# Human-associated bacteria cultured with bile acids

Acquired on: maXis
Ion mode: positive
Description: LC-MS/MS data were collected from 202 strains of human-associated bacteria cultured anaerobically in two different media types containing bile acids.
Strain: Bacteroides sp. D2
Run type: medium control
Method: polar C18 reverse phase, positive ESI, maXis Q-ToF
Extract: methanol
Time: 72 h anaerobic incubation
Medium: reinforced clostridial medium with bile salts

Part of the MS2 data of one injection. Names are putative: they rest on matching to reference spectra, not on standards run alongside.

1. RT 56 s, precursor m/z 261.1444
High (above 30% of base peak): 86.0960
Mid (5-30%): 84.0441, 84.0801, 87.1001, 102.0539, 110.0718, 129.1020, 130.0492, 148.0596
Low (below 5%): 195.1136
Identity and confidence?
Putatively Leu-Glu (C11H20N2O5, [M+H]+): CC(C)CC(N)C(=O)NC(CCC(=O)O)C(=O)O A positional isomer or stereoisomer could give the same spectrum. Compound class: Organic acids and derivatives > Carboxylic acids and derivatives.
Peaks:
148.0596 = C5H10NO4+
130.0492 = C5H8NO3+
129.1020 = C6H13N2O+
102.0539 = C4H8NO2+
86.0960 = C5H12N+
84.0801 = C5H10N+
84.0441 = C4H6NO+

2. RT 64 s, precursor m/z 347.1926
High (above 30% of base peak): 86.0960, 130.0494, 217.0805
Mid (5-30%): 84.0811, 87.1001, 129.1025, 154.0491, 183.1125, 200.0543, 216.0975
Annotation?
C14H27N4O6+; most likely C14H26N4O6 as [M+H]+. No structure assigned. Likely class: Polypeptides.
Structure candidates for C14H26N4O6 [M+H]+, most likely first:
Ile-Asn-Thr, CCC(C)C(N)C(=O)NC(CC(N)=O)C(=O)NC(C(=O)O)C(C)O, p=11%
Leu-Asn-Thr, CC(C)CC(N)C(=O)NC(CC(N)=O)C(=O)NC(C(=O)O)C(C)O, p=9%
not listed, p=80%
Peaks:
216.0975 = C8H14N3O4+
183.1125 = C9H15N2O2+
154.0491 = C7H8NO3+
130.0494 = C5H8NO3+
129.1025 = C6H13N2O+
86.0960 = C5H12N+
84.0811 = C5H10N+

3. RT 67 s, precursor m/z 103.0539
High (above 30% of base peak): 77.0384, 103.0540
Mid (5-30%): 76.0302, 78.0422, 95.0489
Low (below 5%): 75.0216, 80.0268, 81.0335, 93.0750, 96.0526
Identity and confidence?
The ion is C8H7+.
Peaks:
103.0540 = precursor
77.0384 = C6H5+ (loss of C2H2)

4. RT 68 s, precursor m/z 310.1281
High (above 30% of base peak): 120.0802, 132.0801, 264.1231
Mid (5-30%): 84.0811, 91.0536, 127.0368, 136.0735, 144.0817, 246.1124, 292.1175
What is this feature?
The ion is C15H20NO6+. Likely class: Carboxylic acids and derivatives.
Structure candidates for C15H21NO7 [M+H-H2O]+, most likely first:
O=CC(NC(Cc1ccccc1)C(=O)O)C(O)C(O)C(O)CO, p=27%
not listed, p=73%
Peaks:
292.1175 = C15H18NO5+ (loss of H2O)
264.1231 = C14H18NO4+ (loss of CH2O2)
246.1124 = C14H16NO3+ (loss of CH2O2 + H2O)
144.0817 = C10H10N+
132.0801 = C9H10N+
120.0802 = C8H10N+
91.0536 = C7H7+
84.0811 = C5H10N+

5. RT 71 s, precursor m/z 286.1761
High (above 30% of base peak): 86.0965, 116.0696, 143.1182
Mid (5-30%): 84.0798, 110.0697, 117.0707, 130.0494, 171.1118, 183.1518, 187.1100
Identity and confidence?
C13H24N3O4+; most likely C13H23N3O4 as [M+H]+. No structure assigned.
Peaks:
187.1100 = C11H13N3+•
171.1118 = C8H15N2O2+
143.1182 = C7H15N2O+
130.0494 = C5H8NO3+
116.0696 = C5H10NO2+
86.0965 = C5H12N+
84.0798 = C5H10N+

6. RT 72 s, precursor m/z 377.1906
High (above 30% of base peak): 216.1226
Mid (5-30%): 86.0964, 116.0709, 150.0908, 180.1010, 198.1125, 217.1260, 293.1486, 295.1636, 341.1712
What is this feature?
C16H29N2O8+; most likely C16H28N2O8 as [M+H]+. No structure assigned. Likely class: Carboxylic acids and derivatives.
Structure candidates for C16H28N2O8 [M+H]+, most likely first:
CC(C)C(NCC(=O)C(O)C(O)C(O)CO)C(=O)N1CCCC1C(=O)O (in silico), p=14%
not listed, p=86%
Peaks:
341.1712 = C16H25N2O6+ (loss of 2 H2O)
295.1636 = C15H23N2O4+ (loss of CH6O4)
293.1486 = C15H21N2O4+ (loss of CH8O4)
216.1226 = C10H18NO4+
198.1125 = C10H16NO3+
180.1010 = C10H14NO2+
150.0908 = C9H12NO+
116.0709 = C5H10NO2+
86.0964 = C5H12N+

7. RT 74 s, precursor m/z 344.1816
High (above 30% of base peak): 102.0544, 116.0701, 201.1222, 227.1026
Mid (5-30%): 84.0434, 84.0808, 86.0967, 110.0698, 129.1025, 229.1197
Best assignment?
C15H26N3O6+; most likely C15H25N3O6 as [M+H]+. No structure assigned. Likely class: Carboxylic acids and derivatives.
Structure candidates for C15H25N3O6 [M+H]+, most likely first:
Glu-Val-Pro, CC(C)C(NC(=O)C(N)CCC(=O)O)C(=O)N1CCCC1C(=O)O, p=47%
Val-Glu-Pro, CC(C)C(N)C(=O)NC(CCC(=O)O)C(=O)N1CCCC1C(=O)O, p=3%
not listed, p=50%
Peaks:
229.1197 = C13H15N3O+•
227.1026 = C10H15N2O4+
201.1222 = C9H17N2O3+
129.1025 = C6H13N2O+
116.0701 = C5H10NO2+
102.0544 = C4H8NO2+
86.0967 = C5H12N+
84.0808 = C5H10N+

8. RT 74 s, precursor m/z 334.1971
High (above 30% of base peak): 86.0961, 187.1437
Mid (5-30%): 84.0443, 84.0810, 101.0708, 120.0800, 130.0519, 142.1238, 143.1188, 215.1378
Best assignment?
C14H28N3O6+; most likely C14H27N3O6 as [M+H]+. No structure assigned.
Structure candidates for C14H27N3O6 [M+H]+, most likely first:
Leu-Thr-Thr, CC(C)CC(N)C(=O)NC(C(=O)NC(C(=O)O)C(C)O)C(C)O, p=15%
Ile-Thr-Thr, CCC(C)C(N)C(=O)NC(C(=O)NC(C(=O)O)C(C)O)C(C)O, p=9%
not listed, p=76%
Peaks:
215.1378 = C10H19N2O3+
187.1437 = C9H19N2O2+
143.1188 = C7H15N2O+
130.0519 = C8H6N2+•
120.0800 = C8H10N+
101.0708 = C4H9N2O+
86.0961 = C5H12N+
84.0810 = C5H10N+
84.0443 = C4H6NO+

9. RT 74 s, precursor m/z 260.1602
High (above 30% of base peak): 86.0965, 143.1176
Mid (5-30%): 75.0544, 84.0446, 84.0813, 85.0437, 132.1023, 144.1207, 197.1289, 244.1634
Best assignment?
C11H22N3O4+; most likely C11H21N3O4 as [M+H]+. No structure assigned. Likely class: Carboxylic acids and derivatives.
Structure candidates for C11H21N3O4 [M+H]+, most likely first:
Gly-Ile-Ala, CCC(C)C(NC(=O)CN)C(=O)NC(C)C(=O)O, p=9%
Gly-Ala-Ile, CCC(C)C(NC(=O)C(C)NC(=O)CN)C(=O)O, p=6%
Ala-Gly-Ile, CCC(C)C(NC(=O)CNC(=O)C(C)N)C(=O)O, p=4%
Gly-Leu-Ala, CC(C)CC(NC(=O)CN)C(=O)NC(C)C(=O)O, p=3%
not listed, p=78%
Peaks:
197.1289 = C10H17N2O2+ (loss of CH5NO2)
143.1176 = C7H15N2O+
132.1023 = C6H14NO2+
86.0965 = C5H12N+
84.0813 = C5H10N+
84.0446 = C4H6NO+
75.0544 = C2H7N2O+

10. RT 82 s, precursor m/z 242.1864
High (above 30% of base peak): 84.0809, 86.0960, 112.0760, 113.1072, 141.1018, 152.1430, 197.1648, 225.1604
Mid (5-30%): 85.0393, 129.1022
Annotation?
C12H24N3O2+; most likely C12H23N3O2 as [M+H]+. No structure assigned.
Structure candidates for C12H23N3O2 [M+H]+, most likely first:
3-(4-aminobutyl)-6-(2-methylpropyl)piperazine-2,5-dione, CC(C)CC1NC(=O)C(CCCCN)NC1=O, p=40%
3-(4-aminobutyl)-6-[(2S)-butan-2-yl]piperazine-2,5-dione, CCC(C)C1NC(=O)C(CCCCN)NC1=O (in silico), p=10%
not listed, p=50%
Peaks:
225.1604 = C12H21N2O2+ (loss of NH3)
197.1648 = C11H21N2O+ (loss of CH3NO)
152.1430 = C10H18N+ (loss of C2H6N2O2)
141.1018 = C7H13N2O+
129.1022 = C6H13N2O+
113.1072 = C6H13N2+
112.0760 = C6H10NO+
86.0960 = C5H12N+
85.0393 = C3H5N2O+
84.0809 = C5H10N+

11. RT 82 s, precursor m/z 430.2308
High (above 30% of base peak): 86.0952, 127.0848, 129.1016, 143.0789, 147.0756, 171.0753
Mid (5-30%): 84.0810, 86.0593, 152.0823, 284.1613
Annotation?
C18H32N5O7+; most likely C18H31N5O7 as [M+H]+. No structure assigned.
Peaks:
284.1613 = C13H22N3O4+
171.0753 = C5H9N5O2+•
152.0823 = C7H10N3O+
147.0756 = C5H11N2O3+
129.1016 = C6H13N2O+
86.0593 = C4H8NO+
84.0810 = C5H10N+

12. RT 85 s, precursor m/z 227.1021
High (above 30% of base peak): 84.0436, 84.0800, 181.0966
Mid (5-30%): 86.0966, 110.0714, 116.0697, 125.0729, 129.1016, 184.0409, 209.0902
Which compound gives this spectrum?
C10H15N2O4+; most likely C10H14N2O4 as [M+H]+. No structure assigned. Likely class: Carboxylic acids and derivatives.
Structure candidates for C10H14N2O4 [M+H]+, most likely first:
Cyclo(Pro-Glu), O=C(O)CCC1NC(=O)C2CCCN2C1=O, p=29%
PyroGlu-Pro, O=C1CCC(C(=O)N2CCCC2C(=O)O)N1, p=5%
not listed, p=66%
Peaks:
181.0966 = C9H13N2O2+ (loss of CH2O2)
129.1016 = C6H13N2O+ (loss of C4H2O3)
116.0697 = C5H10NO2+
86.0966 = C5H12N+
84.0800 = C5H10N+
84.0436 = C4H6NO+

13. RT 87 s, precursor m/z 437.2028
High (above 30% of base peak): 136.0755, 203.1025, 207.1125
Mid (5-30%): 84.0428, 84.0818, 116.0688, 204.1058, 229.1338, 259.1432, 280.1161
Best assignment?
C20H29N4O7+; most likely C20H28N4O7 as [M+H]+. No structure assigned. Likely class: Polypeptides.
Peaks:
259.1432 = C15H19N2O2+
229.1338 = C14H17N2O+
207.1125 = C11H15N2O2+
203.1025 = C8H15N2O4+
136.0755 = C8H10NO+

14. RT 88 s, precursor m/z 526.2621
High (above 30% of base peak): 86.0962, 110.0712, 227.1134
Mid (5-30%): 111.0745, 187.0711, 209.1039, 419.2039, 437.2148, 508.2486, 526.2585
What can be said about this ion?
C22H36N7O8+; most likely C22H35N7O8 as [M+H]+. No structure assigned. Likely class: Polypeptides.
Structure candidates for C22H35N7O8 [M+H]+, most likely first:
CCC(C)C(NC(=O)CNC(=O)C(N)CCC(=O)O)C(=O)NC(Cc1cnc[nH]1)C(=O)NC(C)C(=O)O (in silico), p=14%
CC(C)CC(NC(=O)CNC(=O)C(N)CCC(=O)O)C(=O)NC(Cc1cnc[nH]1)C(=O)NC(C)C(=O)O, p=8%
not listed, p=78%
Peaks:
526.2585 = precursor
508.2486 = C22H34N7O7+ (loss of H2O)
437.2148 = C19H29N6O6+ (loss of C3H7NO2)
419.2039 = C19H27N6O5+
209.1039 = C9H13N4O2+
187.0711 = C7H11N2O4+
110.0712 = C5H8N3+
86.0962 = C5H12N+

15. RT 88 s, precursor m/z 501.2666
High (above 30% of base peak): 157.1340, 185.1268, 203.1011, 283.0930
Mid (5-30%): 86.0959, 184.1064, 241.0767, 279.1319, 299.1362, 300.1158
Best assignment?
C21H37N6O8+; most likely C21H36N6O8 as [M+H]+. No structure assigned. Likely class: Polypeptides.
Structure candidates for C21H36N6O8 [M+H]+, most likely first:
CC(C)CC(NC(=O)C(C)N)C(=O)NC(CC(N)=O)C(=O)N1CCCC1C(=O)NC(CO)C(=O)O (in silico), p=10%
not listed, p=90%
Peaks:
300.1158 = C7H18N5O8+
283.0930 = C12H15N2O6+
184.1064 = C6H12N6O+•
157.1340 = C8H17N2O+
86.0959 = C5H12N+

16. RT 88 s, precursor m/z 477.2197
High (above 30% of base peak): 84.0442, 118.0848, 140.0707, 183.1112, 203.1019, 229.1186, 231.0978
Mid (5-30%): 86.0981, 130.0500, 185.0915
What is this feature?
C19H33N4O10+; most likely C19H32N4O10 as [M+H]+. No structure assigned. Likely class: Polypeptides.
Structure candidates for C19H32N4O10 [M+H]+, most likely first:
CC(C)C(NC(=O)C(CCC(=O)O)NC(=O)C(CCC(=O)O)NC(=O)C(N)C(C)O)C(=O)O (in silico), p=14%
not listed, p=86%
Peaks:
231.0978 = C9H15N2O5+
229.1186 = C10H17N2O4+
203.1019 = C8H15N2O4+
185.0915 = C8H13N2O3+
140.0707 = C7H10NO2+
130.0500 = C5H8NO3+
84.0442 = C4H6NO+

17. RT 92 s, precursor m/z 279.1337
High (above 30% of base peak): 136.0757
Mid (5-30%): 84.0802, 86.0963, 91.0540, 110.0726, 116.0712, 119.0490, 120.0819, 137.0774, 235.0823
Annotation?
tyrosyl-proline, NC(Cc1ccc(O)cc1)C(=O)N1CCCC1C(=O)O or a close isomer (C14H18N2O4, [M+H]+).
Structure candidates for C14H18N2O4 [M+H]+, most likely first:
tyrosyl-proline, NC(Cc1ccc(O)cc1)C(=O)N1CCCC1C(=O)O, p=91%
not listed, p=9%
Peaks:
136.0757 = C8H10NO+
119.0490 = C8H7O+
116.0712 = C5H10NO2+
91.0540 = C7H7+
86.0963 = C5H12N+
84.0802 = C5H10N+

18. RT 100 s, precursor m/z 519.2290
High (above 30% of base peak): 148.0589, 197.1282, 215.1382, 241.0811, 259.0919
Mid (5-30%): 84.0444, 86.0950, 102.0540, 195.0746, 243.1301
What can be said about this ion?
C21H35N4O11+; most likely C21H34N4O11 as [M+H]+. No structure assigned. Likely class: Polypeptides.
Structure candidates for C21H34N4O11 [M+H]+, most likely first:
CC(C)CC(NC(=O)C(N)CCC(=O)O)C(=O)NC(CCC(=O)O)C(=O)NC(CCC(=O)O)C(=O)O (in silico), p=9%
CCC(C)C(NC(=O)C(N)CCC(=O)O)C(=O)NC(CCC(=O)O)C(=O)NC(CCC(=O)O)C(=O)O (in silico), p=4%
not listed, p=87%
Peaks:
259.0919 = C10H15N2O6+
243.1301 = C6H19N4O6+
241.0811 = C10H13N2O5+
215.1382 = C10H19N2O3+
197.1282 = C10H17N2O2+
84.0444 = C4H6NO+

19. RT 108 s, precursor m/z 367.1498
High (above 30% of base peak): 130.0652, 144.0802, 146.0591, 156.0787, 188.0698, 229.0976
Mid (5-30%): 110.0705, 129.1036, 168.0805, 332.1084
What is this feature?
Tentative: 1-beta-D-Glucopyranosyl-L-tryptophan (C17H22N2O7, [M+H]+), NC(Cc1cn(C2OC(CO)C(O)C(O)C2O)c2ccccc12)C(=O)O, or a close isomer. (Nucleoside and nucleotide analogues).
Peaks:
229.0976 = C13H13N2O2+
188.0698 = C11H10NO2+
168.0805 = C12H10N+
146.0591 = C9H8NO+
144.0802 = C10H10N+
130.0652 = C9H8N+

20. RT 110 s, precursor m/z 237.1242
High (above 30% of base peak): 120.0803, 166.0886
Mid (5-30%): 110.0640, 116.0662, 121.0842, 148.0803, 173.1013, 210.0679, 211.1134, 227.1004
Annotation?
C12H17N2O3+; most likely C12H16N2O3 as [M+H]+. No structure assigned. Likely class: Carboxylic acids and derivatives.
Structure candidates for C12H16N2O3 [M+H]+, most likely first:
beta-Ala-Phe, NCCC(=O)NC(Cc1ccccc1)C(=O)O, p=22%
Ala-phe, CC(N)C(=O)NC(Cc1ccccc1)C(=O)O, p=21%
not listed, p=57%
Peaks:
120.0803 = C8H10N+

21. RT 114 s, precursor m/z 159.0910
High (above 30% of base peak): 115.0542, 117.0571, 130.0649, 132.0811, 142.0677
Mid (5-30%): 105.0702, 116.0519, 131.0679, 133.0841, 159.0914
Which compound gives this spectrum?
C10H11N2+; most likely C10H10N2 as [M+H]+. No structure assigned.
Structure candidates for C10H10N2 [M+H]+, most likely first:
1,2,3,4-tetrahydropyrrolo[2,3-b]indole, c1ccc2c3c([nH]c2c1)NCC3, p=39%
3-(aziridin-2-yl)-1H-indole, c1ccc2c(C3CN3)c[nH]c2c1, p=10%
2-(1H-indol-3-yl)ethanimine, N=CCc1c[nH]c2ccccc12, p=6%
not listed, p=45%
Peaks:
159.0914 = precursor
132.0811 = C9H10N+ (loss of HCN)
130.0649 = C9H8N+ (loss of CH3N)
117.0571 = C8H7N+•
115.0542 = C9H7+ (loss of CH4N2)
105.0702 = C8H9+ (loss of C2H2N2)

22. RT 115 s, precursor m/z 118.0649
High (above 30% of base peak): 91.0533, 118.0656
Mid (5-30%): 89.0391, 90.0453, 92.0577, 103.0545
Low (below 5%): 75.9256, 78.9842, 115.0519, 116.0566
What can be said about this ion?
The ion is C8H8N+.
Peaks:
118.0656 = precursor
91.0533 = C7H7+ (loss of HCN)
89.0391 = C7H5+ (loss of CH3N)

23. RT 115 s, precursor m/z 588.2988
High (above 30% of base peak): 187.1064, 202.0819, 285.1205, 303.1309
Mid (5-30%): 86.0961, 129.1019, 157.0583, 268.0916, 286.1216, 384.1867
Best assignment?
C24H42N7O10+; most likely C24H41N7O10 as [M+H]+. No structure assigned.
Peaks:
303.1309 = C11H19N4O6+
202.0819 = C7H12N3O4+
129.1019 = C6H13N2O+
86.0961 = C5H12N+

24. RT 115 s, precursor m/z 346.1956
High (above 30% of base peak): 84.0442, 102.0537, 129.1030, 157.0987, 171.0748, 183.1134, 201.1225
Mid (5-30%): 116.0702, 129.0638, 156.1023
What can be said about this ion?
C15H28N3O6+; most likely C15H27N3O6 as [M+H]+. No structure assigned.
Structure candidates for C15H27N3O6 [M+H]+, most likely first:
Glu-Val-Val, CC(C)C(NC(=O)C(NC(=O)C(N)CCC(=O)O)C(C)C)C(=O)O, p=10%
not listed, p=90%
Peaks:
201.1225 = C9H17N2O3+
183.1134 = C9H15N2O2+
156.1023 = C8H14NO2+
129.1030 = C6H13N2O+
116.0702 = C5H10NO2+
84.0442 = C4H6NO+

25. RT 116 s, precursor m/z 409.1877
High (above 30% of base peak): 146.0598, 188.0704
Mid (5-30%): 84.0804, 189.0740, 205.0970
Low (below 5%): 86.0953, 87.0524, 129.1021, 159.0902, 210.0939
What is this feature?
The ion is C22H25N4O4+. Likely class: Indoles and derivatives.
Structure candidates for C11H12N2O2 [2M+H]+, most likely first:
Tryptophan, NC(Cc1c[nH]c2ccccc12)C(=O)O, p=30%
not listed, p=70%
Peaks:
205.0970 = C11H13N2O2+
188.0704 = C11H10NO2+
146.0598 = C9H8NO+
129.1021 = C6H13N2O+
84.0804 = C5H10N+

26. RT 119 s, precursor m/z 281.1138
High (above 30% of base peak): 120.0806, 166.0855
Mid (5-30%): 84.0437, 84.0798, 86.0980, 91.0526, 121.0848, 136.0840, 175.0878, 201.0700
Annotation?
Asp-Phe, NC(CC(=O)O)C(=O)NC(Cc1ccccc1)C(=O)O or a close isomer (C13H16N2O5, [M+H]+). Likely class: Carboxylic acids and derivatives.
Structure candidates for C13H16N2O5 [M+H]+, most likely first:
Asp-Phe, NC(CC(=O)O)C(=O)NC(Cc1ccccc1)C(=O)O, p=91%
not listed, p=9%
Peaks:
166.0855 = C9H12NO2+
120.0806 = C8H10N+
84.0798 = C5H10N+
84.0437 = C4H6NO+

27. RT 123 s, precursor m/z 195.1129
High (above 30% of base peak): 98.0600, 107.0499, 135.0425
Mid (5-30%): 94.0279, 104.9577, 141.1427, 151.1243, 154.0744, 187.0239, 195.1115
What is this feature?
The ion is C10H15N2O2+.
Peaks:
195.1115 = precursor
154.0744 = C7H10N2O2+•
107.0499 = C7H7O+ (loss of C3H8N2O)
98.0600 = C5H8NO+ (loss of C5H7NO)
94.0279 = C5H4NO+

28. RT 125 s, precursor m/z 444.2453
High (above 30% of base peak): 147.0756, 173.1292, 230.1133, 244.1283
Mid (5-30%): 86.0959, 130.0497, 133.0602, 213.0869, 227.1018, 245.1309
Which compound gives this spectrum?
C19H34N5O7+; most likely C19H33N5O7 as [M+H]+. No structure assigned.
Peaks:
244.1283 = C10H18N3O4+
230.1133 = C9H16N3O4+
227.1018 = C10H15N2O4+
213.0869 = C9H13N2O4+
173.1292 = C8H17N2O2+
147.0756 = C5H11N2O3+
133.0602 = C4H9N2O3+
130.0497 = C5H8NO3+
86.0959 = C5H12N+

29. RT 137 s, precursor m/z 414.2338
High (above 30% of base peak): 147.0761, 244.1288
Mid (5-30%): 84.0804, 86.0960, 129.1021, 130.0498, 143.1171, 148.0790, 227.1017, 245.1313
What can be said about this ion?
C18H32N5O6+; most likely C18H31N5O6 as [M+H]+. No structure assigned. Likely class: Polypeptides.
Peaks:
244.1288 = C10H18N3O4+
227.1017 = C10H15N2O4+
147.0761 = C5H11N2O3+
143.1171 = C7H15N2O+
130.0498 = C5H8NO3+
129.1021 = C6H13N2O+
86.0960 = C5H12N+
84.0804 = C5H10N+

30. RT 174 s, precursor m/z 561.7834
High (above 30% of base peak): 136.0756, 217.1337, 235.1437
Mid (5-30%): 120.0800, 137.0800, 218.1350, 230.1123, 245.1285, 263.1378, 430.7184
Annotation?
No confident match or formula.

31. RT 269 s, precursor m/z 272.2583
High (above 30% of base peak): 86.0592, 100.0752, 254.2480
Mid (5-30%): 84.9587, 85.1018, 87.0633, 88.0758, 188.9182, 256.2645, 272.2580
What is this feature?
The ion is C16H34NO2+.
Peaks:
272.2580 = precursor
254.2480 = C16H32NO+ (loss of H2O)
100.0752 = C5H10NO+
88.0758 = C4H10NO+
86.0592 = C4H8NO+
85.1018 = C6H13+

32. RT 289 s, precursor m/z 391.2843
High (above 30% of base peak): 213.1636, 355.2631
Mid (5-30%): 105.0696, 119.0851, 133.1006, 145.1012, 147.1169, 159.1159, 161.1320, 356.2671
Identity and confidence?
Putatively cholic acid (C24H40O5, [M+H-H2O]+): CC(CCC(=O)O)C1CCC2C3C(O)CC4CC(O)CCC4(C)C3CC(O)C12C Isomers are not excluded. Belongs to Lipids and lipid-like molecules / Steroids and steroid derivatives.
Peaks:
355.2631 = C24H35O2+ (loss of 2 H2O)
213.1636 = C16H21+
161.1320 = C12H17+
159.1159 = C12H15+
147.1169 = C11H15+
145.1012 = C11H13+
133.1006 = C10H13+
119.0851 = C9H11+
105.0696 = C8H9+

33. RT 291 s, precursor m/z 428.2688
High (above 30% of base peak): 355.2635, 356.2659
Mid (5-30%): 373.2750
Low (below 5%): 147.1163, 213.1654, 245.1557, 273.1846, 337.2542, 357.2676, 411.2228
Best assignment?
Unassigned.

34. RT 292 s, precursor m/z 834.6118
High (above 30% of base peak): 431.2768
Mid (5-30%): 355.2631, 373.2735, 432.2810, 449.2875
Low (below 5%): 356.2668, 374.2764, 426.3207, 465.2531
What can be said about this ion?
Best ion formula, uncertain: C48H84NO10+.
Peaks:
449.2875 = C26H41O6+
431.2768 = C26H39O5+
373.2735 = C24H37O3+
355.2631 = C24H35O2+

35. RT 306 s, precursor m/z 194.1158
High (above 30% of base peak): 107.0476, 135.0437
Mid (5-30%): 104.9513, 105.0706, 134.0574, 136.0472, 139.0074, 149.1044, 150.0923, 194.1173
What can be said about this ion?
No confident match or formula.

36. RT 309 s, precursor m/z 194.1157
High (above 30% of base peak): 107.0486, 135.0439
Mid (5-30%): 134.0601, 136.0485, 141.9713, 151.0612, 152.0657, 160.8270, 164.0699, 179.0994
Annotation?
The ion is C11H16NO2+.
Peaks:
164.0699 = C9H10NO2+ (loss of C2H6)
135.0439 = C8H7O2+ (loss of C3H9N)
134.0601 = C8H8NO+ (loss of C3H8O)
107.0486 = C7H7O+ (loss of C4H9NO)

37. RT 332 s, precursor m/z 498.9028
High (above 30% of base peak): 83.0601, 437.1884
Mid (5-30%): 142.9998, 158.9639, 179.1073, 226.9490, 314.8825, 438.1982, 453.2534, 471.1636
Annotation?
No confident match or formula.

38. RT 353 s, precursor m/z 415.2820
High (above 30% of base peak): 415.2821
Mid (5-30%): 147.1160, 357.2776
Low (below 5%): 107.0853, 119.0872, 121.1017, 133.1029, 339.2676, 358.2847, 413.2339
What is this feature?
ChenoDeoxyCholic acid, CC(CCC(=O)O)C1CCC2C3C(O)CC4CC(O)CCC4(C)C3CCC12C or a close isomer (C24H40O4, [M+Na]+). Likely class: Steroids and steroid derivatives.
Structure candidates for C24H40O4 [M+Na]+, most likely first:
Deoxycholic acid, CC(CCC(=O)O)C1CCC2C3CCC4CC(O)CCC4(C)C3CC(O)C12C, p=30%
ChenoDeoxyCholic acid, CC(CCC(=O)O)C1CCC2C3C(O)CC4CC(O)CCC4(C)C3CCC12C, p=6%
CC(CCC(=O)O)C1CCC2C3CCC4CC(O)CCC4(C)C3C(O)CC12C, p=5%
Hyodeoxycholic acid, CC(CCC(=O)O)C1CCC2C3CC(O)C4CC(O)CCC4(C)C3CCC12C, p=3%
not listed, p=56%
Peaks:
415.2821 = precursor
147.1160 = C11H15+
121.1017 = C9H13+
107.0853 = C8H11+

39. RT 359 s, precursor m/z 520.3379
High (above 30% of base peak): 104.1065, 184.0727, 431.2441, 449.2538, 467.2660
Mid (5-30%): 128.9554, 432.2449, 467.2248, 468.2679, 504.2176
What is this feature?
lysophosphatidylcholine; LPC 18:2; C26H50NO7P; [M+H]+.
Peaks:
431.2441 = C21H38NO6P+•
184.0727 = C5H15NO4P+
104.1065 = C5H14NO+

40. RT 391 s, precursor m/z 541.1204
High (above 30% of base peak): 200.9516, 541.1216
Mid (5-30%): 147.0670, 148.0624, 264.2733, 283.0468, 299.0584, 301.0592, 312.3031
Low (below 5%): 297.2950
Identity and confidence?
Not annotated.

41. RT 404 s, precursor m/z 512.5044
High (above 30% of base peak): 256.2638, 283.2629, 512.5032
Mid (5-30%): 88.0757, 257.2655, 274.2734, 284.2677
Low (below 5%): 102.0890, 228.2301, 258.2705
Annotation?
The ion is C32H66NO3+.
Peaks:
512.5032 = precursor
283.2629 = C18H35O2+
274.2734 = C16H36NO2+
256.2638 = C16H34NO+
88.0757 = C4H10NO+
